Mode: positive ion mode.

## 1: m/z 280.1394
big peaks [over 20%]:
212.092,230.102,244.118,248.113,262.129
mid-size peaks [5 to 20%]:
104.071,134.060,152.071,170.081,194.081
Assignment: C11H22NO7+; most likely C11H21NO7 as [M+H]+. No structure assigned. Estimated probability 0.84. tR 58 s.
Peak assignments: 104.071 C4H10NO2+ | 134.060 C8H8NO+ | 152.071 C8H10NO2+ | 170.081 C8H12NO3+ | 194.081 C10H12NO3+ (CH10O4 lost) | 212.092 C10H14NO4+ (CH8O3 lost) | 230.102 C10H16NO5+ (CH6O2 lost) | 244.118 C11H18NO5+ (2 H2O lost) | 248.113 C10H18NO6+ (CH4O lost) | 262.129 C11H20NO6+ (H2O lost)

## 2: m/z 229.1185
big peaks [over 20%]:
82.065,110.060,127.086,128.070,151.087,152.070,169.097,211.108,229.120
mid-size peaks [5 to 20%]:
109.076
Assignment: The ion is C10H17N2O4+. Estimated probability 1.00. tR 81 s.
Ranked candidates for C10H18N2O5 [M+H-H2O]+: CC(=O)NC1C(O)OC(C)C(O)C1NC(C)=O 5% | 2,4-diacetamido-2,4,6-trideoxy-altrose, CC(=O)NC1C(C)OC(O)C(NC(C)=O)C1O 5% | none of these 90%
Peak assignments: 82.065 C5H8N+ | 109.076 C6H9N2+ | 110.060 C6H8NO+ | 127.086 C6H11N2O+ | 128.070 C6H10NO2+ | 151.087 C8H11N2O+ (C2H6O3 lost) | 152.070 C8H10NO2+ (C2H7NO2 lost) | 169.097 C8H13N2O2+ (C2H4O2 lost) | 211.108 C10H15N2O3+ (H2O lost) | 229.120 C10H17N2O4+ precursor

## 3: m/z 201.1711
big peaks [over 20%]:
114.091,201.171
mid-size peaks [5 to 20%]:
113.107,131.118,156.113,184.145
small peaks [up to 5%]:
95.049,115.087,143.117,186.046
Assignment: C9H21N4O+; most likely C9H20N4O as [M+H]+. No structure assigned. Estimated probability 0.96. tR 66 s.
Peak assignments: 95.049 C6H7O+ | 113.107 C6H13N2+ (C3H8N2O lost) | 114.091 C6H12NO+ (C3H9N3 lost) | 115.087 C5H11N2O+ (C4H10N2 lost) | 131.118 C6H15N2O+ (C3H6N2 lost) | 143.117 C7H15N2O+ (C2H6N2 lost) | 156.113 C7H14N3O+ (C2H7N lost) | 184.145 C9H18N3O+ (NH3 lost) | 201.171 C9H21N4O+ precursor

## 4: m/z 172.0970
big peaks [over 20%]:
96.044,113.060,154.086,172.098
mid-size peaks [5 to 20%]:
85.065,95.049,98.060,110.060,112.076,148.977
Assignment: The ion is C8H14NO3+. Estimated probability 0.99. tR 75 s.
Peak assignments: 85.065 C5H9O+ (C3H5NO2 lost) | 95.049 C6H7O+ (C2H7NO2 lost) | 96.044 C5H6NO+ (C3H8O2 lost) | 98.060 C5H8NO+ (C3H6O2 lost) | 110.060 C6H8NO+ (C2H6O2 lost) | 112.076 C6H10NO+ (C2H4O2 lost) | 113.060 C6H9O2+ (C2H5NO lost) | 154.086 C8H12NO2+ (H2O lost) | 172.098 C8H14NO3+ precursor

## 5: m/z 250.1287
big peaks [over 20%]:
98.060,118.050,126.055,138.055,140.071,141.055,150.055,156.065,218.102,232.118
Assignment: C10H20NO6+; most likely C10H19NO6 as [M+H]+. No structure assigned. Likely class: Organooxygen compounds. Estimated probability 0.92. tR 80 s.
Peak assignments: 98.060 C5H8NO+ | 118.050 C4H8NO3+ | 126.055 C6H8NO2+ | 138.055 C7H8NO2+ | 140.071 C7H10NO2+ | 141.055 C7H9O3+ | 150.055 C8H8NO2+ | 156.065 C7H10NO3+ (C3H10O3 lost) | 218.102 C9H16NO5+ (CH4O lost) | 232.118 C10H18NO5+ (H2O lost)

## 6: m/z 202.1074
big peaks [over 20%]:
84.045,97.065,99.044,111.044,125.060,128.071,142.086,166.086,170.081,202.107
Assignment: The ion is C9H16NO4+. Possibly formed in the source. Estimated probability 1.00. tR 77 s.
Peak assignments: 84.045 C4H6NO+ | 97.065 C6H9O+ | 99.044 C5H7O2+ | 111.044 C6H7O2+ (C3H9NO2 lost) | 125.060 C7H9O2+ (C2H7NO2 lost) | 128.071 C6H10NO2+ (C3H6O2 lost) | 142.086 C7H12NO2+ (C2H4O2 lost) | 166.086 C9H12NO2+ (2 H2O lost) | 170.081 C8H12NO3+ (CH4O lost) | 202.107 C9H16NO4+ precursor

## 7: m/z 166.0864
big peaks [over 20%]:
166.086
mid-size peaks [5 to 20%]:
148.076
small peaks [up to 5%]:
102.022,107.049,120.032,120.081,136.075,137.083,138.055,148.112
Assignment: The ion is C9H12NO2+. Estimated probability 1.00. tR 63 s.
Peak assignments: 107.049 C7H7O+ (C2H5NO lost) | 120.081 C8H10N+ (CH2O2 lost) | 136.075 C8H10NO+ (CH2O lost) | 138.055 C7H8NO2+ (C2H4 lost) | 148.076 C9H10NO+ (H2O lost) | 166.086 C9H12NO2+ precursor

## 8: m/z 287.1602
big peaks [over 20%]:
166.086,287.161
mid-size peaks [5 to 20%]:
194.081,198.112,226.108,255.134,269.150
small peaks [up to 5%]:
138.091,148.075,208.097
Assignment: Tentative composition C13H23N2O5+. Estimated probability 0.75. tR 103 s.
Peak assignments: 138.091 C8H12NO+ | 148.075 C9H10NO+ | 166.086 C9H12NO2+ | 194.081 C10H12NO3+ (C3H11NO2 lost) | 198.112 C10H16NO3+ (C3H7NO2 lost) | 208.097 C11H14NO3+ (C2H9NO2 lost) | 226.108 C11H16NO4+ (C2H7NO lost) | 255.134 C12H19N2O4+ (CH4O lost) | 269.150 C13H21N2O4+ (H2O lost) | 287.161 C13H23N2O5+ precursor

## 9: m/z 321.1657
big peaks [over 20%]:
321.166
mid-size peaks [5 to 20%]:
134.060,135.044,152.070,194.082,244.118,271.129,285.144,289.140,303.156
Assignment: Tentative composition C13H25N2O7+. Estimated probability 0.81. tR 63 s.
Ranked candidates: CC(=O)C(CCC(=O)NC(CO)CO)NC(=O)C(CO)CO as [M+H]+ 9% | COC1OC(C)C(NC(C)=O)C(OC(C)=O)C1OC(C)=O as [M+NH4]+ 7% | COC1OC(C)C(OC(C)=O)C(NC(C)=O)C1OC(C)=O as [M+NH4]+ 6% | COC1OC(C(C)OC(C)=O)C(OC(C)=O)C1NC(C)=O as [M+NH4]+ 5% | COC1OC(C)C(OC(C)=O)C(OC(C)=O)C1NC(C)=O as [M+NH4]+ 4% | none of these 69%
Peak assignments: 134.060 C8H8NO+ | 135.044 C8H7O2+ | 152.070 C8H10NO2+ | 194.082 C10H12NO3+ | 244.118 C11H18NO5+ (C2H7NO2 lost) | 271.129 C12H19N2O5+ (CH6O2 lost) | 285.144 C13H21N2O5+ (2 H2O lost) | 289.140 C12H21N2O6+ (CH4O lost) | 303.156 C13H23N2O6+ (H2O lost) | 321.166 C13H25N2O7+ precursor

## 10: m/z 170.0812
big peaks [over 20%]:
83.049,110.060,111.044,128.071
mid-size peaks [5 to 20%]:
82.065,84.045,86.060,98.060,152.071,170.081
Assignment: The ion is C8H12NO3+. Possibly formed in the source. Estimated probability 1.00. tR 85 s.
Peak assignments: 82.065 C5H8N+ (C3H4O3 lost) | 83.049 C5H7O+ (C3H5NO2 lost) | 84.045 C4H6NO+ (C4H6O2 lost) | 86.060 C4H8NO+ (C4H4O2 lost) | 98.060 C5H8NO+ (C3H4O2 lost) | 110.060 C6H8NO+ (C2H4O2 lost) | 111.044 C6H7O2+ (C2H5NO lost) | 128.071 C6H10NO2+ (C2H2O lost) | 152.071 C8H10NO2+ (H2O lost) | 170.081 C8H12NO3+ precursor

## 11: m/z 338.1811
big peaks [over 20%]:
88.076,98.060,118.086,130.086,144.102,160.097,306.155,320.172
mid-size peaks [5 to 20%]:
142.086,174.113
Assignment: C14H28NO8+; most likely C14H27NO8 as [M+H]+. No structure assigned. Likely class: Organooxygen compounds. Estimated probability 0.95. tR 68 s.
Peak assignments: 88.076 C4H10NO+ | 98.060 C5H8NO+ | 118.086 C5H12NO2+ | 130.086 C6H12NO2+ | 142.086 C7H12NO2+ | 144.102 C7H14NO2+ | 160.097 C7H14NO3+ | 174.113 C8H16NO3+ | 306.155 C13H24NO7+ (CH4O lost)

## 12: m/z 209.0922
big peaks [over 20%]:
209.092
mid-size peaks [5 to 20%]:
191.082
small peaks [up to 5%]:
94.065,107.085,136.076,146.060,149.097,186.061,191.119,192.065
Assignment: The ion is C10H13N2O3+. Estimated probability 0.99. tR 93 s.
Peak assignments: 94.065 C6H8N+ | 107.085 C8H11+ | 136.076 C8H10NO+ (C2H3NO2 lost) | 146.060 C9H8NO+ (CH5NO2 lost) | 191.082 C10H11N2O2+ (H2O lost) | 192.065 C10H10NO3+ (NH3 lost) | 209.092 C10H13N2O3+ precursor

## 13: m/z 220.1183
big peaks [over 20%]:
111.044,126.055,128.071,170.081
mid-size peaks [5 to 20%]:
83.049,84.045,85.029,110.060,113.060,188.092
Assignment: C9H18NO5+; most likely C9H17NO5 as [M+H]+. No structure assigned. Likely class: Organooxygen compounds. Estimated probability 0.99. tR 60 s.
Peak assignments: 83.049 C5H7O+ | 84.045 C4H6NO+ | 85.029 C4H5O2+ | 110.060 C6H8NO+ | 111.044 C6H7O2+ | 113.060 C6H9O2+ | 126.055 C6H8NO2+ (C3H10O3 lost) | 128.071 C6H10NO2+ (C3H8O3 lost) | 170.081 C8H12NO3+ (CH6O2 lost) | 188.092 C8H14NO4+ (CH4O lost)

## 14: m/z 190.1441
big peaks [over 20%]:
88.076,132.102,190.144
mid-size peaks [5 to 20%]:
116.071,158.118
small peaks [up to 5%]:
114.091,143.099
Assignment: C9H20NO3+; most likely C9H19NO3 as [M+H]+. No structure assigned. Likely class: Organooxygen compounds. Estimated probability 0.95. tR 57 s.
Ranked candidates for C9H19NO3 [M+H]+: 4-[bis(2-hydroxyethyl)amino]pentan-2-one, CC(=O)CC(C)N(CCO)CCO 6% | 4-(dimethylamino)-6-methoxy-2-methyloxan-3-ol, COC1CC(N(C)C)C(O)C(C)O1 5% | none of these 89%
Peak assignments: 88.076 C4H10NO+ | 116.071 C5H10NO2+ (C4H10O lost) | 132.102 C6H14NO2+ (C3H6O lost) | 158.118 C8H16NO2+ (CH4O lost) | 190.144 C9H20NO3+ precursor

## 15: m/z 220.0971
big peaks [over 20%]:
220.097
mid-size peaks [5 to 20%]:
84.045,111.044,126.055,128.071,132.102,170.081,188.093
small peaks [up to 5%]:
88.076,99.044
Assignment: Tentative composition C12H14NO3+. Estimated probability 0.87. tR 79 s.
Peak assignments: 84.045 C4H6NO+ | 88.076 C4H10NO+ | 99.044 C5H7O2+ | 111.044 C6H7O2+ | 126.055 C6H8NO2+ (C6H6O lost) | 128.071 C6H10NO2+ (C6H4O lost) | 170.081 C8H12NO3+ (C4H2 lost) | 220.097 C12H14NO3+ precursor

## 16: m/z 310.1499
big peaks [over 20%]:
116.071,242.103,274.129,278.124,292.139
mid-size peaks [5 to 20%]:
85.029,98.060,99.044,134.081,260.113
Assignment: C12H24NO8+; most likely C12H23NO8 as [M+H]+. No structure assigned. Estimated probability 0.93. tR 58 s.
Peak assignments: 85.029 C4H5O2+ | 98.060 C5H8NO+ | 99.044 C5H7O2+ | 116.071 C5H10NO2+ | 134.081 C5H12NO3+ | 242.103 C11H16NO5+ (CH8O3 lost) | 260.113 C11H18NO6+ (CH6O2 lost) | 274.129 C12H20NO6+ (2 H2O lost) | 278.124 C11H20NO7+ (CH4O lost) | 292.139 C12H22NO7+ (H2O lost)

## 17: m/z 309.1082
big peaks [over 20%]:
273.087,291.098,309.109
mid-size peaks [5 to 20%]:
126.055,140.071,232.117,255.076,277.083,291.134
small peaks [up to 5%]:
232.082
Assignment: The ion is C14H17N2O6+. Estimated probability 0.99. tR 81 s.
Ranked candidates for C14H16N2O6 [M+H]+: Indicaxanthin, O=C([O-])C1=CC(=CC=[N+]2CCCC2C(=O)O)CC(C(=O)O)N1 10% | none of these 90%
Peak assignments: 126.055 C6H8NO2+ | 140.071 C7H10NO2+ | 232.082 C9H14NO6+ (C5H3N lost) | 255.076 C14H11N2O3+ (3 H2O lost) | 273.087 C14H13N2O4+ (2 H2O lost) | 277.083 C13H13N2O5+ (CH4O lost) | 291.098 C14H15N2O5+ (H2O lost) | 309.109 C14H17N2O6+ precursor

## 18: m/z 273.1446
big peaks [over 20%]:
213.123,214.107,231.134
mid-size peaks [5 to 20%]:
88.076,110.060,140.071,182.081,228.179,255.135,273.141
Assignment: The ion is C12H21N2O5+. Estimated probability 0.99. tR 91 s.
Peak assignments: 88.076 C4H10NO+ | 110.060 C6H8NO+ | 140.071 C7H10NO2+ | 182.081 C9H12NO3+ (C3H9NO2 lost) | 213.123 C10H17N2O3+ (C2H4O2 lost) | 214.107 C10H16NO4+ (C2H5NO lost) | 231.134 C10H19N2O4+ (C2H2O lost)

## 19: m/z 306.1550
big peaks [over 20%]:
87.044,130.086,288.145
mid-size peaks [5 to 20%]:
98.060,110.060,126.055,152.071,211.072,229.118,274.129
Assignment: The ion is C13H24NO7+. Estimated probability 0.99. tR 65 s.
Peak assignments: 87.044 C4H7O2+ | 98.060 C5H8NO+ | 110.060 C6H8NO+ | 126.055 C6H8NO2+ | 130.086 C6H12NO2+ | 152.071 C8H10NO2+ | 274.129 C12H20NO6+ (CH4O lost) | 288.145 C13H22NO6+ (H2O lost)

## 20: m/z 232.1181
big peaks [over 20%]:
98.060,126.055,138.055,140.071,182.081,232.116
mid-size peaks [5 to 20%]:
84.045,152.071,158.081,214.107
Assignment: The ion is C10H18NO5+. Estimated probability 1.00. tR 81 s.
Peak assignments: 84.045 C4H6NO+ | 98.060 C5H8NO+ | 126.055 C6H8NO2+ | 138.055 C7H8NO2+ (C3H10O3 lost) | 140.071 C7H10NO2+ (C3H8O3 lost) | 152.071 C8H10NO2+ (C2H8O3 lost) | 158.081 C7H12NO3+ (C3H6O2 lost) | 182.081 C9H12NO3+ (CH6O2 lost) | 214.107 C10H16NO4+ (H2O lost) | 232.116 C10H18NO5+ precursor

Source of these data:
Source given for the study: environmental samples
Mass spectrometer: Q Exactive
Extract: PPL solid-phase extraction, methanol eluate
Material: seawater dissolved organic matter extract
Setting: dark incubation experiment
Title: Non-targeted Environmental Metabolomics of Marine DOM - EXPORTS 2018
